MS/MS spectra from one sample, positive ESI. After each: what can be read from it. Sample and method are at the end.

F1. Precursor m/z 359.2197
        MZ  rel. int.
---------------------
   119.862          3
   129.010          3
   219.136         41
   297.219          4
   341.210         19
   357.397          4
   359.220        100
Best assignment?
C20H32NaO4+; most likely C20H32O4 as [M+Na]+. No structure assigned. Retention time: 5.1 min.
Peaks:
m/z 219.136 C12H20NaO2+
m/z 297.219 C19H30NaO+ (loss of CH2O3)
m/z 341.210 C20H30NaO3+ (loss of H2O)
m/z 359.220 C20H32NaO4+ (precursor)

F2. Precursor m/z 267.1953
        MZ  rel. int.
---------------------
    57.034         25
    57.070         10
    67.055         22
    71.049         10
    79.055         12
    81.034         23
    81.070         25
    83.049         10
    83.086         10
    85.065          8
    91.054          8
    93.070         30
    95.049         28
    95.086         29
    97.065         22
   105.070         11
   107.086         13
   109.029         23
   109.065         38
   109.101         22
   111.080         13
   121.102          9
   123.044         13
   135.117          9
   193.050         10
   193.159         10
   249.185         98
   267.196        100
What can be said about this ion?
Composition C16H27O3+; not identified further. Retention time: 5.2 min.
Peaks:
m/z 57.034 C3H5O+
m/z 57.070 C4H9+
m/z 67.055 C5H7+
m/z 71.049 C4H7O+
m/z 79.055 C6H7+
m/z 81.034 C5H5O+
m/z 81.070 C6H9+
m/z 83.049 C5H7O+
m/z 83.086 C6H11+
m/z 85.065 C5H9O+
m/z 91.054 C7H7+
m/z 93.070 C7H9+
m/z 95.049 C6H7O+
m/z 95.086 C7H11+
m/z 97.065 C6H9O+
m/z 105.070 C8H9+
m/z 107.086 C8H11+
m/z 109.029 C6H5O2+
m/z 109.065 C7H9O+
m/z 109.101 C8H13+
m/z 111.080 C7H11O+
m/z 121.102 C9H13+
m/z 123.044 C7H7O2+
m/z 135.117 C10H15+
m/z 193.159 C13H21O+ (loss of C3H6O2)
m/z 249.185 C16H25O2+ (loss of H2O)
m/z 267.196 C16H27O3+ (precursor)

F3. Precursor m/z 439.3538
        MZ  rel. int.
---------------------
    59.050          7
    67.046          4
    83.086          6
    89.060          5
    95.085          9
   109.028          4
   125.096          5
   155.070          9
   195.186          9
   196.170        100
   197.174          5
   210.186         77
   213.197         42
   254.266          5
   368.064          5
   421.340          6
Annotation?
Composition C25H47N2O4+; not identified further. Retention time: 5.2 min.
Peaks:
m/z 59.050 C3H7O+
m/z 83.086 C6H11+
m/z 95.085 C7H11+
m/z 109.028 C6H5O2+
m/z 125.096 C8H13O+
m/z 155.070 C8H11O3+
m/z 195.186 C12H23N2+
m/z 196.170 C12H22NO+
m/z 210.186 C13H24NO+
m/z 213.197 C12H25N2O+

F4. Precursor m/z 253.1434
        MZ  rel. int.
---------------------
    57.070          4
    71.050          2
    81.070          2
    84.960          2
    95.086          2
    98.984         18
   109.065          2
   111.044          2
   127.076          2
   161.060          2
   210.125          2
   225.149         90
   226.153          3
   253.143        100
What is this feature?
C14H21O4+; most likely C14H20O4 as [M+H]+. No structure assigned. Retention time: 5.3 min.
Peaks:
m/z 57.070 C4H9+
m/z 225.149 C13H21O3+ (loss of CO)
m/z 253.143 C14H21O4+ (precursor)
Structure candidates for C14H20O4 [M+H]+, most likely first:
CCCCCCCc1cc(OC)c(C=O)c(=O)o1 (in silico), p=0.08
3,5-ditert-butyl-4-hydroxy-6-oxopyran-2-carbaldehyde, CC(C)(C)c1c(C=O)oc(=O)c(C(C)(C)C)c1O, p=0.04
something else, p=0.88

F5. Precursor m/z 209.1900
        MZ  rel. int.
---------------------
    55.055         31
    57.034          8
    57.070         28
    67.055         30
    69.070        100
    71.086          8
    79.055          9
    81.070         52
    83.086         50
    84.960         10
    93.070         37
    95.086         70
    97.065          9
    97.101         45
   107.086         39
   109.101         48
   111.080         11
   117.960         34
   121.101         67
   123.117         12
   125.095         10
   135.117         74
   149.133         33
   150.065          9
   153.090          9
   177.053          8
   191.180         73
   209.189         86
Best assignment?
Composition C14H25O+; not identified further. Class: Fatty Acyls. Retention time: 5.4 min.
Peaks:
m/z 55.055 C4H7+
m/z 57.034 C3H5O+
m/z 57.070 C4H9+
m/z 67.055 C5H7+
m/z 69.070 C5H9+
m/z 71.086 C5H11+
m/z 79.055 C6H7+
m/z 81.070 C6H9+
m/z 83.086 C6H11+
m/z 93.070 C7H9+
m/z 95.086 C7H11+
m/z 97.065 C6H9O+
m/z 97.101 C7H13+
m/z 107.086 C8H11+
m/z 109.101 C8H13+
m/z 111.080 C7H11O+ (loss of C7H14)
m/z 121.101 C9H13+ (loss of C5H12O)
m/z 123.117 C9H15+ (loss of C5H10O)
m/z 135.117 C10H15+ (loss of C4H10O)
m/z 149.133 C11H17+ (loss of C3H8O)
m/z 191.180 C14H23+ (loss of H2O)
m/z 209.189 C14H25O+ (precursor)

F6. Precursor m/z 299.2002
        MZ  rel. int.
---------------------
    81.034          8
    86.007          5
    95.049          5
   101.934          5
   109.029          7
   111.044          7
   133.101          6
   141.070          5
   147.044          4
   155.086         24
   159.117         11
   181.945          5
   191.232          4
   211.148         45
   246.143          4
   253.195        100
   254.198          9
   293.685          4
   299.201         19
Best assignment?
Composition C20H27O2+; not identified further. Retention time: 5.9 min.
Peaks:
m/z 81.034 C5H5O+
m/z 95.049 C6H7O+
m/z 109.029 C6H5O2+
m/z 111.044 C6H7O2+
m/z 133.101 C10H13+
m/z 141.070 C11H9+
m/z 147.044 C9H7O2+
m/z 155.086 C12H11+
m/z 159.117 C12H15+
m/z 211.148 C16H19+ (loss of C4H8O2)
m/z 253.195 C19H25+ (loss of CH2O2)
m/z 299.201 C20H27O2+ (precursor)

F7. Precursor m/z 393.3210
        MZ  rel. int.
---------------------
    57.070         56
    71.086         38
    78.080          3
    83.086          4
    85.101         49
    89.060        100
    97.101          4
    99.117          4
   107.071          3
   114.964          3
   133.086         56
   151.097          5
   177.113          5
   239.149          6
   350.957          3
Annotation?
Composition C21H45O6+; not identified further. Class: Organooxygen compounds. Retention time: 6.3 min.
Peaks:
m/z 57.070 C4H9+
m/z 71.086 C5H11+
m/z 83.086 C6H11+
m/z 85.101 C6H13+
m/z 151.097 C6H15O4+
m/z 239.149 C10H23O6+

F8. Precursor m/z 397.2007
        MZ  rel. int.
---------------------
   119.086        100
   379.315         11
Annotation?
Composition C24H29O5+; not identified further. Another ion of the same compound would help confirm this. Retention time: 6.5 min.
Peaks:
m/z 119.086 C9H11+

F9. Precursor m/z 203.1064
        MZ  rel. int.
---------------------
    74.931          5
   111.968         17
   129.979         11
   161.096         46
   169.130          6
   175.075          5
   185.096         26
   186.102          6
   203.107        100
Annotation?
Composition C13H15O2+; not identified further. Retention time: 6.5 min.
Peaks:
m/z 161.096 C11H13O+ (loss of C2H2O)
m/z 175.075 C11H11O2+ (loss of C2H4)
m/z 185.096 C13H13O+ (loss of H2O)
m/z 203.107 C13H15O2+ (precursor)

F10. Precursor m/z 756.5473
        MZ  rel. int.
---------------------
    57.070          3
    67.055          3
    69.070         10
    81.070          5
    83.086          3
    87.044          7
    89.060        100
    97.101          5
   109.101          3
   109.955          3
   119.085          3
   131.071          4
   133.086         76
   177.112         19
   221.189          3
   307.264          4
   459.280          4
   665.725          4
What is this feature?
Composition C38H78NO13+; not identified further. Retention time: 6.5 min.
Peaks:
m/z 69.070 C5H9+
m/z 81.070 C6H9+
m/z 87.044 C4H7O2+
m/z 89.060 C4H9O2+
m/z 97.101 C7H13+
m/z 133.086 C6H13O3+
m/z 177.112 C8H17O4+
m/z 307.264 C20H35O2+
m/z 459.280 C20H43O11+

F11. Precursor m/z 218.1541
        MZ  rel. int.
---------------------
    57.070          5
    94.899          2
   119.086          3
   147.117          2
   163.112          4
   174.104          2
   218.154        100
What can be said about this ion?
Composition C14H20NO+; not identified further. Retention time: 6.5 min.
Peaks:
m/z 57.070 C4H9+
m/z 119.086 C9H11+ (loss of C5H9NO)
m/z 147.117 C11H15+ (loss of C3H5NO)
m/z 163.112 C11H15O+ (loss of C3H5N)
m/z 174.104 C12H14O+•
m/z 218.154 C14H20NO+ (precursor)

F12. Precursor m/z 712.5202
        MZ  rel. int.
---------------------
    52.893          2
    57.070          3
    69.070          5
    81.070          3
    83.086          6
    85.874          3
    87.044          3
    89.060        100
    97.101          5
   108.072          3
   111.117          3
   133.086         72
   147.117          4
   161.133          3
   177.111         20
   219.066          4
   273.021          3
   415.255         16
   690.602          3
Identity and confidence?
C36H74NO12+; most likely C36H70O12 as [M+NH4]+. No structure assigned. Class: Fatty Acyls. Retention time: 6.5 min.
Peaks:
m/z 69.070 C5H9+
m/z 83.086 C6H11+
m/z 89.060 C4H9O2+
m/z 97.101 C7H13+
m/z 133.086 C6H13O3+
m/z 147.117 C11H15+
m/z 177.111 C8H17O4+
m/z 219.066 C12H11O4+
m/z 415.255 C18H39O10+
Structure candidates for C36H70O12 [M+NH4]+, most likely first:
CCCCCCC(O)CC=CCCCCCCCC(=O)OCCOCCOCCOCCOCCOCCOCCOCCOCCO (in silico), p=0.11
CCCCCCC(CC=CCCCCCCCC(=O)O)OCCOCCOCCOCCOCCOCCOCCOCCOCCO (in silico), p=0.03
something else, p=0.86

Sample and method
Species: Homo sapiens
Mass spectrometer: Q Exactive
Preparation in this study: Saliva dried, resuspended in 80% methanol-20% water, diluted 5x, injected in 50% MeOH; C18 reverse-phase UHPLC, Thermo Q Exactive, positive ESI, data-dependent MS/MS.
Extract: 80% methanol
Time: 12:00 h
Material: saliva
Study: SEED - Saliva Dataset
